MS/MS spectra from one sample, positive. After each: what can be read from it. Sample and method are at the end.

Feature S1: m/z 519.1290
233.043 ... 5 = C12H9O5+
473.123 ... 3
483.105 ... 6 = C28H19O8+ loss of 2 H2O
487.099 ... 5 = C27H19O9+ loss of CH4O
501.116 ... 95 = C28H21O9+ loss of H2O
502.120 ... 12
519.127 ... 100 = C28H23O10+ precursor
Result: Best ion formula, uncertain: C28H23O10+. Retention 2200 s.

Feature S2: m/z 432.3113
76.040 ... 22 = C2H6NO2+
81.070 ... 3 = C6H9+
107.085 ... 4 = C8H11+
133.101 ... 3
135.116 ... 4 = C10H15+
147.116 ... 4 = C11H15+
149.132 ... 7 = C11H17+
158.081 ... 18 = C7H12NO3+ (piece *C(C)CCC(=O)NCC(=O)O)
159.115 ... 3
161.132 ... 8 = C12H17+
163.111 ... 4 = C11H15O+
163.147 ... 4 = C12H19+
175.148 ... 12 = C13H19+
177.127 ... 5 = C12H17O+
189.163 ... 8 = C14H21+
201.163 ... 12 = C15H21+
215.179 ... 10 = C16H23+
238.143 ... 6 = C13H20NO3+ loss of C13H22O
243.210 ... 4 = C18H27+ loss of C8H15NO4
252.158 ... 7
264.159 ... 3 = C15H22NO3+ loss of C11H20O
266.175 ... 3 = C15H24NO3+ loss of C11H18O
321.257 ... 24 = C24H33+ loss of C2H9NO4
332.220 ... 3 = C20H30NO3+ loss of C6H12O
339.267 ... 43 = C24H35O+ loss of C2H7NO3
340.270 ... 3
414.299 ... 100 = C26H40NO3+ loss of H2O
415.303 ... 8
Result: C26H43NO5, seen as [M+H-H2O]+. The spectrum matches Glycoursodeoxycholic acid, CC(CCC(=O)NCC(=O)O)C1CCC2C3C(O)CC4CC(O)CCC4(C)C3CCC12C (MSI level 2). Isomers are not excluded. Belongs to Lipids and lipid-like molecules > Steroids and steroid derivatives. Retention 2269 s.

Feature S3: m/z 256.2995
41.038 ... 4 = C3H5+
43.055 ... 23 = C3H7+
55.054 ... 2
57.070 ... 61 = C4H9+ loss of C13H29N
71.086 ... 51 = C5H11+ loss of C12H27N
72.078 ... 1
74.044 ... 1
74.060 ... 2
98.960 ... 2
117.071 ... 2
140.911 ... 3
144.174 ... 38 = C9H22N+ loss of C8H16
153.968 ... 1
166.889 ... 2
182.107 ... 2
214.908 ... 1
239.103 ... 2
241.086 ... 2
256.299 ... 100 = C17H38N+ precursor
Result: Ion formula C17H38N+; adduct and structure open. Likely class: Organonitrogen compounds. Retention 2221 s.

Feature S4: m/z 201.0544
103.055 ... 2
108.045 ... 2
115.054 ... 100 = C9H7+ loss of C3H2O3
117.069 ... 3
143.049 ... 37 = C10H7O+ loss of C2H2O2
159.044 ... 5 = C10H7O2+ loss of C2H2O
171.044 ... 17 = C11H7O2+ loss of CH2O
173.060 ... 6 = C11H9O2+ loss of CO
201.054 ... 24 = C12H9O3+ precursor
Result: Ion formula C12H9O3+; adduct and structure open. Likely class: Benzodioxoles. Retention 2236 s.

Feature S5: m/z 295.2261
43.055 ... 100 = C3H7+
55.054 ... 22 = C4H7+
57.070 ... 44 = C4H9+
67.055 ... 18 = C5H7+
69.070 ... 48 = C5H9+
71.085 ... 61 = C5H11+
79.055 ... 30 = C6H7+
81.069 ... 34 = C6H9+
83.049 ... 17 = C5H7O+
83.086 ... 24 = C6H11+
93.070 ... 37 = C7H9+
95.049 ... 23 = C6H7O+
95.086 ... 58 = C7H11+
97.064 ... 19 = C6H9O+ loss of C12H22O2
99.081 ... 51 = C6H11O+ loss of C12H20O2
107.086 ... 29 = C8H11+ loss of C10H20O3
109.101 ... 32 = C8H13+ loss of C10H18O3
113.095 ... 32 = C7H13O+ loss of C11H18O2
121.101 ... 33 = C9H13+ loss of C9H18O3
123.080 ... 16 = C8H11O+ loss of C10H20O2
133.101 ... 20 = C10H13+ loss of C8H18O3
135.115 ... 18
137.095 ... 29 = C9H13O+ loss of C9H18O2
151.111 ... 30 = C10H15O+ loss of C8H16O2
165.126 ... 21
231.039 ... 19
277.215 ... 76 = C18H29O2+ loss of H2O
295.226 ... 55 = C18H31O3+ precursor
Result: Ion C18H31O3+, likely [M+H]+ of C18H30O3; structure open. Retention 2233 s.

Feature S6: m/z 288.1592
69.069 ... 2 = C5H9+
84.081 ... 2 = C5H10N+ tetrahydropyridinium (piperidine type)
86.096 ... 26 = C5H12N+ (piece *N1CCCCC1)
98.096 ... 3 = C6H12N+ loss of C11H10O3
112.075 ... 6 = C6H10NO+ (piece *C(=O)N1CCCCC1)
117.070 ... 2 = C9H9+ loss of C8H13NO3
135.044 ... 65 = C8H7O2+ methylenedioxybenzyl or methoxybenzoyl
138.091 ... 13 = C8H12NO+ (piece *C=CC(=O)N1CCCCC1)
152.108 ... 2
153.115 ... 5
161.061 ... 6
165.870 ... 1
175.075 ... 2 = C11H11O2+ (piece *C=CCCc1ccc2c(c1)OCO2)
203.070 ... 4 = C12H11O3+ (piece *C(=O)C=CCCc1ccc2c(c1)OCO2)
288.158 ... 100 = C17H22NO3+ precursor
Result: Putatively Piperanine (C17H21NO3, [M+H]+): O=C(C=CCCc1ccc2c(c1)OCO2)N1CCCCC1 Regioisomers cannot be ruled out by MS2. Belongs to Organoheterocyclic compounds > Benzodioxoles. Retention 2201 s.

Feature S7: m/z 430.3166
57.070 ... 1 = C4H9+
60.081 ... 9 = C3H10N+
76.039 ... 1 = C2H6NO2+
81.070 ... 1 = C6H9+
83.085 ... 1 = C6H11+
85.028 ... 24 = C4H5O2+
95.085 ... 1 = C7H11+
109.101 ... 1 = C8H13+
121.101 ... 1 = C9H13+
123.116 ... 1
135.116 ... 2 = C10H15+
144.101 ... 3 = C7H14NO2+
149.131 ... 1
158.079 ... 1
161.131 ... 1 = C12H17+
163.110 ... 1 = C11H15O+
205.193 ... 3
219.172 ... 1
223.203 ... 4
251.200 ... 2 = C16H27O2+ loss of C7H17NO4
269.210 ... 25 = C16H29O3+ loss of C7H15NO3
270.214 ... 2
319.239 ... 1
325.236 ... 4 = C19H33O4+ loss of C4H11NO2
337.252 ... 1
353.230 ... 4 = C20H33O5+ loss of C3H11NO
412.285 ... 2
430.315 ... 100 = C23H44NO6+ precursor
Result: [M+H]+ of CAR 16:1;O2, C23H43NO6 (rule-based lipid annotation). Only the carbons, unsaturation and extra oxygens of the chain are known. Retention 2303 s.

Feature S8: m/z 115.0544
51.940 ... 1
57.935 ... 5
58.943 ... 1
59.928 ... 1
63.023 ... 5 = C5H3+ loss of C4H4
65.039 ... 11 = C5H5+ loss of C4H2
69.934 ... 3
70.942 ... 4
72.937 ... 3
73.930 ... 6
75.022 ... 1
86.937 ... 1
87.022 ... 1
89.038 ... 28 = C7H5+ loss of C2H2
97.064 ... 1
97.932 ... 1
115.054 ... 100 = C9H7+ precursor
Result: Ion formula C9H7+; adduct and structure open. Retention 2251 s.

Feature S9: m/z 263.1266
55.055 ... 90 = C4H7+
57.070 ... 7 = C4H9+
59.049 ... 4
71.049 ... 2
73.065 ... 4
77.039 ... 5 = C6H5+ loss of C9H14O4
79.054 ... 7 = C6H7+ loss of C9H12O4
83.086 ... 50 = C6H11+ loss of C9H8O4
107.049 ... 16 = C7H7O+ loss of C8H12O3
129.091 ... 10 = C7H13O2+ loss of C8H6O2
135.044 ... 100 = C8H7O2+ loss of C7H12O2
Result: Ion formula C15H19O4+; adduct and structure open. Retention 2224 s.
Possible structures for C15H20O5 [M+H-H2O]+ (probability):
- 3-(4-carboxy-4-methylpentoxy)-4-methylbenzoic acid, Cc1ccc(C(=O)O)cc1OCCCC(C)(C)C(=O)O (0.30)
- not listed (0.70)

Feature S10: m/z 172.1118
115.054 ... 2
117.069 ... 7 = C9H9+ loss of C3H5N
130.065 ... 3
143.073 ... 100 = C10H9N+•
144.081 ... 55 = C10H10N+ loss of C2H4
156.080 ... 3
157.088 ... 14 = C11H11N+•
172.112 ... 50 = C12H14N+ precursor
Result: Ion C12H14N+, likely [M+H]+ of C12H13N; structure open. Retention 2267 s.
Possible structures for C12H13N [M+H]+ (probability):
- CCc1c[nH]cc1-c1ccccc1 (in silico) (0.15)
- N-ethylnaphthalen-1-amine, CCNc1cccc2ccccc12 (0.14)
- N-ethylnaphthalen-2-amine, CCNc1ccc2ccccc2c1 (0.09)
- not listed (0.62)

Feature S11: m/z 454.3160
60.082 ... 10 = C3H10N+
83.086 ... 2 = C6H11+
85.029 ... 19 = C4H5O2+
111.081 ... 3 = C7H11O+
115.037 ... 1
117.070 ... 3 = C9H9+
121.101 ... 1 = C9H13+
133.100 ... 2
134.104 ... 1
135.080 ... 2 = C9H11O+
135.117 ... 2 = C10H15+
144.102 ... 2 = C7H14NO2+
145.100 ... 1 = C11H13+
147.116 ... 1 = C11H15+
149.095 ... 1
149.131 ... 4
161.095 ... 2 = C11H13O+
171.102 ... 1
177.127 ... 1 = C12H17O+
195.138 ... 2 = C12H19O2+
217.121 ... 1 = C14H17O2+
247.197 ... 1
251.123 ... 1
275.200 ... 8 = C18H27O2+ loss of C7H17NO4
301.212 ... 3
359.222 ... 3 = C22H31O4+ loss of C3H13NO2
377.231 ... 5 = C22H33O5+ loss of C3H11NO
454.315 ... 100 = C25H44NO6+ precursor
Result: Level 3: CAR 18:3;O2 | C25H43NO6 | [M+H]+. Retention 2295 s.

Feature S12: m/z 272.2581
42.034 ... 7 = C2H4N+
43.055 ... 9 = C3H7+
57.069 ... 5 = C4H9+
59.037 ... 8
62.982 ... 16
69.070 ... 14 = C5H9+
70.065 ... 13 = C4H8N+
71.085 ... 6 = C5H11+
83.085 ... 5 = C6H11+ loss of C10H23NO2
86.060 ... 18 = C4H8NO+ loss of C12H26O
97.064 ... 5 = C6H9O+ loss of C10H25NO
100.075 ... 25 = C5H10NO+ loss of C11H24O
111.118 ... 5
133.100 ... 6 = C10H13+ loss of C6H21NO2
136.989 ... 5
159.067 ... 8
164.871 ... 16
167.986 ... 4
169.873 ... 7
184.860 ... 12
185.113 ... 7
189.054 ... 7
196.092 ... 5
215.179 ... 8
223.091 ... 5
224.828 ... 7
254.247 ... 100 = C16H32NO+ loss of H2O
272.255 ... 21 = C16H34NO2+ precursor
Result: Ion formula C16H34NO2+; adduct and structure open. Retention 2206 s.

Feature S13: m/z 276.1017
103.054 ... 100 = C8H7+ loss of C10H7NO2
104.055 ... 2
117.070 ... 7 = C9H9+ loss of C9H5NO2
206.095 ... 16 = C15H12N+ loss of C3H2O2
234.090 ... 21 = C16H12NO+ loss of C2H2O
276.101 ... 21 = C18H14NO2+ precursor
Result: Ion formula C18H14NO2+; adduct and structure open. Likely class: Azoles. Retention 2279 s.

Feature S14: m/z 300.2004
43.055 ... 13 = C3H7+
55.054 ... 19 = C4H7+
67.054 ... 23 = C5H7+
69.070 ... 32 = C5H9+
79.054 ... 45 = C6H7+
81.070 ... 47 = C6H9+
83.049 ... 9 = C5H7O+
83.085 ... 12 = C6H11+
85.101 ... 10 = C6H13+
93.070 ... 71 = C7H9+
95.085 ... 29 = C7H11+
105.070 ... 8 = C8H9+ loss of C8H21NO2S
107.085 ... 50 = C8H11+ loss of C8H19NO2S
109.101 ... 15 = C8H13+ loss of C8H17NO2S
119.086 ... 8 = C9H11+ loss of C7H19NO2S
121.065 ... 18 = C8H9O+ loss of C8H21NOS
121.101 ... 35 = C9H13+ loss of C7H17NO2S
123.117 ... 16 = C9H15+ loss of C7H15NO2S
125.060 ... 10 = C7H9O2+ loss of C9H21NS
135.080 ... 18 = C9H11O+ loss of C7H19NOS
139.075 ... 11 = C8H11O2+ loss of C8H19NS
149.095 ... 12 = C10H13O+ loss of C6H17NOS
153.090 ... 8
161.132 ... 13 = C12H17+ loss of C4H13NO2S
163.148 ... 100 = C12H19+ loss of C4H11NO2S
177.164 ... 8 = C13H21+ loss of C3H9NO2S
187.147 ... 8 = C14H19+ loss of C2H11NO2S
205.158 ... 9 = C14H21O+ loss of C2H9NOS
Result: Ion formula C16H30NO2S+; adduct and structure open. Retention 2225 s.

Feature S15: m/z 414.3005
76.039 ... 69 = C2H6NO2+
81.070 ... 8 = C6H9+
95.086 ... 9 = C7H11+
107.085 ... 10 = C8H11+
121.101 ... 11 = C9H13+
133.101 ... 11 = C10H13+
135.116 ... 15 = C10H15+
147.116 ... 17 = C11H15+
149.132 ... 18 = C11H17+
158.080 ... 33 = C7H12NO3+
161.131 ... 22 = C12H17+
163.148 ... 9 = C12H19+
175.147 ... 22 = C13H19+
177.126 ... 10 = C12H17O+
185.131 ... 9 = C14H17+
189.162 ... 15
199.146 ... 8
201.163 ... 38 = C15H21+
211.147 ... 10 = C16H19+
212.126 ... 8
215.178 ... 33 = C16H23+ loss of C10H17NO3
238.142 ... 12
243.210 ... 10 = C18H27+ loss of C8H13NO3
252.158 ... 9 = C14H22NO3+ loss of C12H18
257.187 ... 8
321.257 ... 39 = C24H33+ loss of C2H7NO3
339.266 ... 65 = C24H35O+ loss of C2H5NO2
414.299 ... 100 = C26H40NO3+ precursor
Result: Ion formula C26H40NO3+; adduct and structure open. Likely class: Steroids and steroid derivatives. Retention 2272 s.

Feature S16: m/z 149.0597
65.038 ... 7 = C5H5+ loss of C4H4O2
77.039 ... 35 = C6H5+ loss of C3H4O2
91.054 ... 3
93.033 ... 7 = C6H5O+ loss of C3H4O
93.070 ... 3
105.033 ... 100 = C7H5O+ loss of C2H4O
121.028 ... 4 = C7H5O2+ loss of C2H4
149.059 ... 18 = C9H9O2+ precursor
Result: Ion formula C9H9O2+; adduct and structure open. Retention 2303 s.
Possible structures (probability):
- 2-Hydroxyethyl benzoate, O=C(OCCO)c1ccccc1 as [M+H-H2O]+ (0.39)
- 2-phenyl-1,3-dioxolan-2-ol, OC1(c2ccccc2)OCCO1 as [M+H-H2O]+ (0.06)
- Vinyl benzoate, C=COC(=O)c1ccccc1 as [M+H]+ (0.06)
- Cinnamic acid, O=C(O)C=Cc1ccccc1 as [M+H]+ (0.04)
- not listed (0.45)

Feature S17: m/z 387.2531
81.070 ... 5 = C6H9+
95.085 ... 7 = C7H11+
101.060 ... 11 = C5H9O2+
121.064 ... 11 = C8H9O+
123.080 ... 8 = C8H11O+
125.096 ... 16 = C8H13O+
145.100 ... 6 = C11H13+
159.116 ... 7 = C12H15+
185.131 ... 7
199.148 ... 10 = C15H19+ loss of C9H16O4
213.126 ... 7 = C15H17O+ loss of C9H18O3
217.157 ... 7
227.142 ... 24 = C16H19O+ loss of C8H16O3
233.153 ... 11 = C15H21O2+ loss of C9H14O2
241.157 ... 7 = C17H21O+ loss of C7H14O3
245.153 ... 31 = C16H21O2+ loss of C8H14O2
261.184 ... 21 = C17H25O2+ loss of C7H10O2
263.161 ... 6
268.182 ... 9
269.189 ... 8 = C19H25O+ loss of C5H10O3
293.190 ... 11 = C21H25O+ loss of C3H10O3
311.198 ... 11
323.235 ... 5 = C23H31O+ loss of CH2O2 + H2O
333.221 ... 24 = C24H29O+ loss of 3 H2O
351.231 ... 63 = C24H31O2+ loss of 2 H2O
369.241 ... 100 = C24H33O3+ loss of H2O
370.245 ... 9
387.250 ... 21 = C24H35O4+ precursor
Result: Ion formula C24H35O4+; adduct and structure open. Retention 2305 s.
Possible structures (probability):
- 12alpha-hydroxy-3-oxochola-4,6-dien-24-oate, CC(CCC(=O)O)C1CCC2C3C=CC4=CC(=O)CCC4(C)C3CC(O)C12C as [M+H]+ (0.21)
- 7alpha,12alpha-dihydroxy-3-oxochol-4-en-24-oate, CC(CCC(=O)O)C1CCC2C3C(O)CC4=CC(=O)CCC4(C)C3CC(O)C12C as [M+H-H2O]+ (0.03)
- not listed (0.76)

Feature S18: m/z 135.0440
51.023 ... 16 = C4H3+ loss of C4H4O2
77.038 ... 100 = C6H5+ loss of C2H2O2
79.054 ... 24 = C6H7+ loss of C2O2
105.033 ... 23 = C7H5O+ loss of CH2O
107.049 ... 2
135.043 ... 49 = C8H7O2+ precursor
Result: Ion formula C8H7O2+; adduct and structure open. Retention 2251 s.

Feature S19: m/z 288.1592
143.073 ... 3
144.079 ... 8
165.870 ... 2
168.077 ... 2
172.111 ... 100 = C12H14N+ loss of C5H8O3
182.095 ... 3
195.103 ... 3
196.111 ... 3 = C14H14N+ loss of C3H8O3
203.060 ... 2
210.126 ... 15
224.142 ... 13 = C16H18N+ loss of CH2O2 + H2O
226.155 ... 3
228.137 ... 5 = C15H18NO+ (piece *C1(CC)OCCc2c1[nH]c1c(CC)cccc21)
229.142 ... 3
252.136 ... 3
270.149 ... 8 = C17H20NO2+ loss of H2O
Result: Etodolac, C17H21NO3, [M+H]+, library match (level 2). SMILES CCc1cccc2c3c([nH]c12)C(CC)(CC(=O)O)OCC3 Stereochemistry is not determined. Belongs to Indoles and derivatives. Retention 2276 s.

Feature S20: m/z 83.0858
41.039 ... 40 = C3H5+ loss of C3H6
43.054 ... 8 = C3H7+ loss of C3H4
53.039 ... 7 = C4H5+ loss of C2H6
53.938 ... 6
54.947 ... 5
55.054 ... 100 = C4H7+ loss of C2H4
65.038 ... 2
67.053 ... 3
Result: Ion formula C6H11+; adduct and structure open. Retention 2229 s.

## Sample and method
Organism: Homo sapiens
Acquired on: 6545 Q-TOF LC/MS
Data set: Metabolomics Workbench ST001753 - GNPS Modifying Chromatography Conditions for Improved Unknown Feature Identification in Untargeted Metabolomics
Keywords: GNPS
MassIVE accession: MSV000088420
